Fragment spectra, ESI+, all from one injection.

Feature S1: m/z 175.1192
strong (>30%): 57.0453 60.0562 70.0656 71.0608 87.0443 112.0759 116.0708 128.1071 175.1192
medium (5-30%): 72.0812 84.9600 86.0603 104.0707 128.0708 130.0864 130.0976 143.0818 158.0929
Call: The ion is C6H15N4O2+. Likely class: Carboxylic acids and derivatives. tR 21 s.
Peak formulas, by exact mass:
175.1192 = C6H15N4O2+ precursor
158.0929 = C6H12N3O2+ loss of NH3
130.0976 = C5H12N3O+ loss of CH3NO
116.0708 = C5H10NO2+ loss of CH5N3
104.0707 = C4H10NO2+ loss of C2H5N3
87.0443 = C4H7O2+ loss of C2H8N4
86.0603 = C4H8NO+ loss of C2H7N3O
72.0812 = C4H10N+
71.0608 = C3H7N2+
70.0656 = C4H8N+
57.0453 = C2H5N2+

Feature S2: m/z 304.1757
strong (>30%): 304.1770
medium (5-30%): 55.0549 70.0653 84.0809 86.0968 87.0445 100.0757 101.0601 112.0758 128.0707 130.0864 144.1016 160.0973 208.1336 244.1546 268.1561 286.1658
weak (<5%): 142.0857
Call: The ion is C14H26NO6+. tR 26 s.
Peak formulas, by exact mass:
304.1770 = C14H26NO6+ precursor
286.1658 = C14H24NO5+ loss of H2O
244.1546 = C12H22NO4+ loss of C2H4O2
208.1336 = C12H18NO2+ loss of C2H8O4
160.0973 = C7H14NO3+
144.1016 = C7H14NO2+
142.0857 = C7H12NO2+
130.0864 = C6H12NO2+
128.0707 = C6H10NO2+
112.0758 = C6H10NO+
101.0601 = C5H9O2+
100.0757 = C5H10NO+
87.0445 = C4H7O2+
86.0968 = C5H12N+
84.0809 = C5H10N+
70.0653 = C4H8N+
55.0549 = C4H7+

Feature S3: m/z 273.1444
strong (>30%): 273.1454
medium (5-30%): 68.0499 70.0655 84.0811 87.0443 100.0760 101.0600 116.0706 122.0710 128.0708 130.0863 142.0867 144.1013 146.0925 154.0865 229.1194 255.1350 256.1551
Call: Likely formula C12H20N2O5 ([M+H]+, ion C12H21N2O5+). tR 27 s.
Peak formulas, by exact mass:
273.1454 = C12H21N2O5+ precursor
255.1350 = C12H19N2O4+ loss of H2O
229.1194 = C10H17N2O4+ loss of C2H4O
154.0865 = C8H12NO2+
144.1013 = C7H14NO2+
142.0867 = C7H12NO2+
130.0863 = C6H12NO2+
128.0708 = C6H10NO2+
116.0706 = C5H10NO2+
101.0600 = C5H9O2+
100.0760 = C5H10NO+
87.0443 = C4H7O2+
84.0811 = C5H10N+
70.0655 = C4H8N+
68.0499 = C4H6N+

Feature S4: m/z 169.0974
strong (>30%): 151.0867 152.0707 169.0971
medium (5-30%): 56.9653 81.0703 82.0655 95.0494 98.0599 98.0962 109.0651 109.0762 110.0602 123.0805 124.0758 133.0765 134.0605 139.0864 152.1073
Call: The ion is C8H13N2O2+. tR 31 s.
Peak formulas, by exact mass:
169.0971 = C8H13N2O2+ precursor
152.0707 = C8H10NO2+ loss of NH3
151.0867 = C8H11N2O+ loss of H2O
139.0864 = C7H11N2O+ loss of CH2O
134.0605 = C8H8NO+ loss of H2O + NH3
133.0765 = C8H9N2+ loss of 2 H2O
124.0758 = C7H10NO+ loss of CH3NO
110.0602 = C6H8NO+ loss of C2H5NO
109.0762 = C6H9N2+ loss of C2H4O2
109.0651 = C7H9O+ loss of CH4N2O
98.0962 = C6H12N+ loss of C2HNO2
98.0599 = C5H8NO+ loss of C3H5NO
95.0494 = C6H7O+ loss of C2H6N2O
82.0655 = C5H8N+ loss of C3H5NO2
81.0703 = C6H9+ loss of C2H4N2O2

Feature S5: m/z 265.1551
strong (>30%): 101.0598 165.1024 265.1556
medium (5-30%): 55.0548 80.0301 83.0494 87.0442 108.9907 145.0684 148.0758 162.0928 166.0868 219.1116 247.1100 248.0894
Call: The ion is C14H21N2O3+. tR 34 s.
Peak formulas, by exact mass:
265.1556 = C14H21N2O3+ precursor
166.0868 = C9H12NO2+ loss of C5H9NO
165.1024 = C9H13N2O+
148.0758 = C9H10NO+
101.0598 = C5H9O2+
87.0442 = C4H7O2+
83.0494 = C5H7O+
55.0548 = C4H7+

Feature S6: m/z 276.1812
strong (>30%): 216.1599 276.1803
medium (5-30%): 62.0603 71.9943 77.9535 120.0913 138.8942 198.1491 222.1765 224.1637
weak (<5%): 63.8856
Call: Likely formula C13H25NO5 ([M+H]+, ion C13H26NO5+). tR 130 s.
Peak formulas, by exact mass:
276.1803 = C13H26NO5+ precursor
216.1599 = C11H22NO3+ loss of C2H4O2
198.1491 = C11H20NO2+ loss of C2H6O3
62.0603 = C2H8NO+

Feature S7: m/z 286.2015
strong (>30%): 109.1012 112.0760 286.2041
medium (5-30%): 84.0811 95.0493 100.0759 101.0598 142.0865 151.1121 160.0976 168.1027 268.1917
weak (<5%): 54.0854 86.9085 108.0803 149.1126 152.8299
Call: Unknown. tR 137 s.

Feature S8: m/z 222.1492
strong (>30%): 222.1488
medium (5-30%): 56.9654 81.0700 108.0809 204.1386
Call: The ion is C13H20NO2+. tR 149 s.
Peak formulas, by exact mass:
222.1488 = C13H20NO2+ precursor
204.1386 = C13H18NO+ loss of H2O
108.0809 = C7H10N+
81.0700 = C6H9+

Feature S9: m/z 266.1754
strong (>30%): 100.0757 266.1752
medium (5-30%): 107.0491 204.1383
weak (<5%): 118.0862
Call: The ion is C15H24NO3+. tR 150 s.
Peak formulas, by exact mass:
266.1752 = C15H24NO3+ precursor
204.1383 = C13H18NO+ loss of C2H6O2
118.0862 = C5H12NO2+
107.0491 = C7H7O+
100.0757 = C5H10NO+

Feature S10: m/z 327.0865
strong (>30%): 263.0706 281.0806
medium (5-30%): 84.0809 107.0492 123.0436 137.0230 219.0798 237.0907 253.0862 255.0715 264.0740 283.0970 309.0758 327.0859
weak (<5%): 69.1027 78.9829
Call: Likely formula C18H14O6 ([M+H]+, ion C18H15O6+). tR 162 s.
Peak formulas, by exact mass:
327.0859 = C18H15O6+ precursor
309.0758 = C18H13O5+ loss of H2O
283.0970 = C17H15O4+ loss of CO2
281.0806 = C17H13O4+ loss of CH2O2
263.0706 = C17H11O3+ loss of CH2O2 + H2O
253.0862 = C16H13O3+ loss of C2H2O3
237.0907 = C16H13O2+ loss of C2H2O4
219.0798 = C16H11O+
137.0230 = C7H5O3+
123.0436 = C7H7O2+
107.0492 = C7H7O+

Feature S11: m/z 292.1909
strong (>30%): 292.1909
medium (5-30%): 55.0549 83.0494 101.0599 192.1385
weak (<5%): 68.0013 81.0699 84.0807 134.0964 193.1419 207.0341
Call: The ion is C17H26NO3+. tR 171 s.
Peak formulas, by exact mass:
292.1909 = C17H26NO3+ precursor
192.1385 = C12H18NO+
134.0964 = C9H12N+
101.0599 = C5H9O2+
84.0807 = C5H10N+
83.0494 = C5H7O+
81.0699 = C6H9+
55.0549 = C4H7+

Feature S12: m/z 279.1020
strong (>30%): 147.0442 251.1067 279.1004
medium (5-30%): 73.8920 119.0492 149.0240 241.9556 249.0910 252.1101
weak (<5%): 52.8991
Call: The ion is C18H15O3+. tR 175 s.
Peak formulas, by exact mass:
279.1004 = C18H15O3+ precursor
251.1067 = C17H15O2+ loss of CO
249.0910 = C17H13O2+ loss of CH2O
149.0240 = C8H5O3+
147.0442 = C9H7O2+
119.0492 = C8H7O+

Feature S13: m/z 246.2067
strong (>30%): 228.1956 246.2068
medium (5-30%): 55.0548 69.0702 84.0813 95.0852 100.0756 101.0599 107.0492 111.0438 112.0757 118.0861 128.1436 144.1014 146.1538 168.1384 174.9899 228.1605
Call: Likely formula C13H27NO3 ([M+H]+, ion C13H28NO3+). tR 176 s.
Peak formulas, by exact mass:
246.2068 = C13H28NO3+ precursor
228.1956 = C13H26NO2+ loss of H2O
168.1384 = C10H18NO+ loss of C3H10O2
146.1538 = C8H20NO+
144.1014 = C7H14NO2+
128.1436 = C8H18N+
118.0861 = C5H12NO2+
112.0757 = C6H10NO+
111.0438 = C6H7O2+
107.0492 = C7H7O+
101.0599 = C5H9O2+
100.0756 = C5H10NO+
95.0852 = C7H11+
84.0813 = C5H10N+
69.0702 = C5H9+
55.0548 = C4H7+

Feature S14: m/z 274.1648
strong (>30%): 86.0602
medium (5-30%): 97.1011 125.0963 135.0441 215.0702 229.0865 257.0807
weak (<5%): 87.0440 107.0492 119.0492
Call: Likely formula C13H23NO5 ([M+H]+, ion C13H24NO5+). Likely class: Carboxylic acids and derivatives. tR 177 s.
Chance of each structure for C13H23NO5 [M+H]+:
9-(3-carboxypropylamino)-9-oxononanoic acid, O=C(O)CCCCCCCC(=O)NCCCC(=O)O (in silico) 0.22
other 0.78
Peak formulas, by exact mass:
135.0441 = C8H7O2+
125.0963 = C8H13O+
119.0492 = C8H7O+
107.0492 = C7H7O+
97.1011 = C7H13+
87.0440 = C4H7O2+
86.0602 = C4H8NO+

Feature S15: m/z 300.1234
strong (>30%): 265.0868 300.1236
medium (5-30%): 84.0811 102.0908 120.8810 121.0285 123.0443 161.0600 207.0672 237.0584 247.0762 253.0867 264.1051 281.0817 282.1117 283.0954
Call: The ion is C17H18NO4+. tR 181 s.
Peak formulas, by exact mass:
300.1236 = C17H18NO4+ precursor
265.0868 = C17H13O3+ loss of H2O + NH3
253.0867 = C16H13O3+ loss of CH5NO
247.0762 = C17H11O2+ loss of 2 H2O + NH3
207.0672 = C14H9NO+•
161.0600 = C10H9O2+
123.0443 = C7H7O2+
121.0285 = C7H5O2+
102.0908 = C5H12NO+
84.0811 = C5H10N+

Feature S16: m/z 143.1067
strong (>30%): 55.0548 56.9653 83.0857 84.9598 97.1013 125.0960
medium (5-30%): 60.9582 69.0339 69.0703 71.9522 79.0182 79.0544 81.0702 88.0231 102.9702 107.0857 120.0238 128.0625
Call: Likely formula C8H14O2 ([M+H]+, ion C8H15O2+). tR 194 s.
Chance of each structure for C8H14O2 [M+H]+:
CCCC1CCCC(=O)O1 0.22
gamma-Octanolactone, CCCCC1CCC(=O)O1 0.08
4,7-dimethyloxepan-2-one, CC1CCC(C)OC(=O)C1 0.03
other 0.67
Peak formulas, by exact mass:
125.0960 = C8H13O+ loss of H2O
107.0857 = C8H11+ loss of 2 H2O
97.1013 = C7H13+ loss of CH2O2
83.0857 = C6H11+ loss of C2H4O2
81.0702 = C6H9+ loss of C2H6O2
79.0544 = C6H7+ loss of C2H8O2
69.0703 = C5H9+ loss of C3H6O2
69.0339 = C4H5O+ loss of C4H10O
55.0548 = C4H7+ loss of C4H8O2

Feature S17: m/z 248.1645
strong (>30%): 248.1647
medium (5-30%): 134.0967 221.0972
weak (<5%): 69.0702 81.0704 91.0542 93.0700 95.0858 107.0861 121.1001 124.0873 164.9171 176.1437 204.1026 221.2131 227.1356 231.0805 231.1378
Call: The ion is C15H22NO2+. tR 196 s.
Peak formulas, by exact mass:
248.1647 = C15H22NO2+ precursor
231.1378 = C15H19O2+ loss of NH3
204.1026 = C12H14NO2+ loss of C3H8
176.1437 = C12H18N+ loss of C3H4O2
134.0967 = C9H12N+
107.0861 = C8H11+
95.0858 = C7H11+
93.0700 = C7H9+
91.0542 = C7H7+
81.0704 = C6H9+
69.0702 = C5H9+

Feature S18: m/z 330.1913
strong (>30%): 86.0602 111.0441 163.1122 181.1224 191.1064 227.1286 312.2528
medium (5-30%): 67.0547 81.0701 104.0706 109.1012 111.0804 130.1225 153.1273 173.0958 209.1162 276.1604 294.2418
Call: Likely formula C16H27NO6 ([M+H]+, ion C16H28NO6+). Likely class: Carboxylic acids and derivatives. tR 197 s.
Peak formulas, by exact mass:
276.1604 = C16H22NO3+ loss of 3 H2O
227.1286 = C12H19O4+
181.1224 = C11H17O2+
173.0958 = C12H13O+
163.1122 = C11H15O+
153.1273 = C10H17O+
130.1225 = C7H16NO+
111.0804 = C7H11O+
111.0441 = C6H7O2+
109.1012 = C8H13+
104.0706 = C4H10NO2+
86.0602 = C4H8NO+
81.0701 = C6H9+
67.0547 = C5H7+

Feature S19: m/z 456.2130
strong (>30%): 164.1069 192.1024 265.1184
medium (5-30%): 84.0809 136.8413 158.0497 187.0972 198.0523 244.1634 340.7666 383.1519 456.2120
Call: The ion is C24H30N3O6+. tR 199 s.
Peak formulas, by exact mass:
456.2120 = C24H30N3O6+ precursor
265.1184 = C13H17N2O4+
192.1024 = C11H14NO2+
187.0972 = C9H15O4+
164.1069 = C10H14NO+
84.0809 = C5H10N+

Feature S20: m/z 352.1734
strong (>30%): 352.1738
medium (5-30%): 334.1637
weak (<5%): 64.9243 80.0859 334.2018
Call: The ion is C16H27NNaO6+. tR 200 s.
Peak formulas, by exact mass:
352.1738 = C16H27NNaO6+ precursor
334.1637 = C16H25NNaO5+ loss of H2O

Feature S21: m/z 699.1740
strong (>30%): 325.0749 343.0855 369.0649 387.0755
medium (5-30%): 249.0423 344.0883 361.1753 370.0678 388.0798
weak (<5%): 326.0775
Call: Best formula C23H34ClF3N4O15 as [M+H]+; not identified further. tR 203 s.

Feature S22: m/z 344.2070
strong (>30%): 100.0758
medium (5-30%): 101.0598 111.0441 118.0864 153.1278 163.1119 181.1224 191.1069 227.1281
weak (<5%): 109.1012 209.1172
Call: Likely formula C17H29NO6 ([M+H]+, ion C17H30NO6+). tR 206 s.
Peak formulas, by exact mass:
227.1281 = C12H19O4+
209.1172 = C12H17O3+
181.1224 = C11H17O2+
163.1119 = C11H15O+
153.1278 = C10H17O+
118.0864 = C5H12NO2+
111.0441 = C6H7O2+
109.1012 = C8H13+
101.0598 = C5H9O2+
100.0758 = C5H10NO+

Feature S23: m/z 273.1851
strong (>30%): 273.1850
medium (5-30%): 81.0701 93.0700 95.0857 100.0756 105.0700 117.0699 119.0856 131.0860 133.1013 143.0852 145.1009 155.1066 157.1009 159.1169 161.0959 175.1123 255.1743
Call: The ion is C18H25O2+. tR 228 s.
Peak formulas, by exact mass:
273.1850 = C18H25O2+ precursor
255.1743 = C18H23O+ loss of H2O
175.1123 = C12H15O+ loss of C6H10O
161.0959 = C11H13O+
159.1169 = C12H15+
157.1009 = C12H13+
155.1066 = C9H15O2+
145.1009 = C11H13+
143.0852 = C11H11+
133.1013 = C10H13+
131.0860 = C10H11+
119.0856 = C9H11+
117.0699 = C9H9+
105.0700 = C8H9+
95.0857 = C7H11+
93.0700 = C7H9+
81.0701 = C6H9+

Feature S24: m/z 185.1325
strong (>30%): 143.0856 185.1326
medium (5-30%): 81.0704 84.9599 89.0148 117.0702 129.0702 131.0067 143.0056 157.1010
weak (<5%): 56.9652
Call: The ion is C14H17+. tR 231 s.
Peak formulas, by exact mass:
185.1326 = C14H17+ precursor
157.1010 = C12H13+ loss of C2H4
143.0856 = C11H11+ loss of C3H6
129.0702 = C10H9+ loss of C4H8
117.0702 = C9H9+ loss of C5H8
81.0704 = C6H9+

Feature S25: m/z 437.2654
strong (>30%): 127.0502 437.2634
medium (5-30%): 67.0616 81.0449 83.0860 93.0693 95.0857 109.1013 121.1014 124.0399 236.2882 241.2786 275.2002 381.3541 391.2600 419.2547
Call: Likely formula C23H36N2O6 ([M+H]+, ion C23H37N2O6+). tR 236 s.
Peak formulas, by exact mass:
437.2634 = C23H37N2O6+ precursor
419.2547 = C23H35N2O5+ loss of H2O
391.2600 = C22H35N2O4+ loss of CH2O2
275.2002 = C18H27O2+
127.0502 = C5H7N2O2+
124.0399 = C6H6NO2+
121.1014 = C9H13+
109.1013 = C8H13+
95.0857 = C7H11+
93.0693 = C7H9+
83.0860 = C6H11+
81.0449 = C4H5N2+

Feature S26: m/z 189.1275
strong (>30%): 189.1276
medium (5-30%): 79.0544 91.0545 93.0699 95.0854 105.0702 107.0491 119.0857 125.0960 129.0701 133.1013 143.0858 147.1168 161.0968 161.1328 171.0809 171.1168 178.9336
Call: The ion is C13H17O+. tR 252 s.
Peak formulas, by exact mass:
189.1276 = C13H17O+ precursor
171.1168 = C13H15+ loss of H2O
161.1328 = C12H17+ loss of CO
161.0968 = C11H13O+ loss of C2H4
147.1168 = C11H15+ loss of C2H2O
143.0858 = C11H11+ loss of C2H6O
133.1013 = C10H13+ loss of C3H4O
129.0701 = C10H9+ loss of C3H8O
125.0960 = C8H13O+ loss of C5H4
119.0857 = C9H11+ loss of C4H6O
107.0491 = C7H7O+ loss of C6H10
105.0702 = C8H9+ loss of C5H8O
95.0854 = C7H11+ loss of C6H6O
93.0699 = C7H9+ loss of C6H8O
91.0545 = C7H7+ loss of C6H10O
79.0544 = C6H7+

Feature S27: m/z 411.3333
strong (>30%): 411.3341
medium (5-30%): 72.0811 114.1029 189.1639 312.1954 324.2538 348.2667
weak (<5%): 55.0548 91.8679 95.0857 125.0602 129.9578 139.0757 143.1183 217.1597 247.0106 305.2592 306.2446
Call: The ion is C22H43N4O3+. tR 254 s.
Peak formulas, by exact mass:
411.3341 = C22H43N4O3+ precursor
324.2538 = C19H34NO3+ loss of C3H9N3
305.2592 = C19H33N2O+
217.1597 = C15H21O+
189.1639 = C14H21+
143.1183 = C7H15N2O+
139.0757 = C8H11O2+
125.0602 = C7H9O2+
114.1029 = C5H12N3+
95.0857 = C7H11+
72.0811 = C4H10N+
55.0548 = C4H7+

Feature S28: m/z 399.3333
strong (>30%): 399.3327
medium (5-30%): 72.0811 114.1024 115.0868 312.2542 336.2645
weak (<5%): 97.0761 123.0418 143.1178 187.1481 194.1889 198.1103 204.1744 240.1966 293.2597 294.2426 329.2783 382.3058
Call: Likely formula C21H42N4O3 ([M+H]+, ion C21H43N4O3+). tR 255 s.
Peak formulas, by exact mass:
399.3327 = C21H43N4O3+ precursor
382.3058 = C21H40N3O3+ loss of NH3
336.2645 = C19H34N3O2+ loss of C2H9NO
312.2542 = C18H34NO3+ loss of C3H9N3
294.2426 = C18H32NO2+
293.2597 = C18H33N2O+
240.1966 = C14H26NO2+
204.1744 = C14H22N+
187.1481 = C14H19+
143.1178 = C7H15N2O+
115.0868 = C5H11N2O+
114.1024 = C5H12N3+
97.0761 = C5H9N2+
72.0811 = C4H10N+

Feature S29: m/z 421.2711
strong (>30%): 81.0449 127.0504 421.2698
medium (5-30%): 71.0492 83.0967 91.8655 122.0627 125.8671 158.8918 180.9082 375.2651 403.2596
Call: The ion is C23H37N2O5+. tR 263 s.
Peak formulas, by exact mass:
421.2698 = C23H37N2O5+ precursor
403.2596 = C23H35N2O4+ loss of H2O
375.2651 = C22H35N2O3+ loss of CH2O2
127.0504 = C5H7N2O2+
81.0449 = C4H5N2+
71.0492 = C4H7O+

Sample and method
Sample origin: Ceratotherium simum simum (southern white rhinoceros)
Instrument: Q Exactive
Study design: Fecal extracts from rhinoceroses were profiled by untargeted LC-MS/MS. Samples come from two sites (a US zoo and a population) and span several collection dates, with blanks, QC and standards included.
Latitude and longitude as deposited: 32.88 N, 117.23 W
Setting: zoo
Method: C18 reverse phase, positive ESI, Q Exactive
Health: healthy
Extract: methanol-water (1:1)
Sex: female
Material: feces
Dataset: SD Zoo - Rhino fecal samples 2019
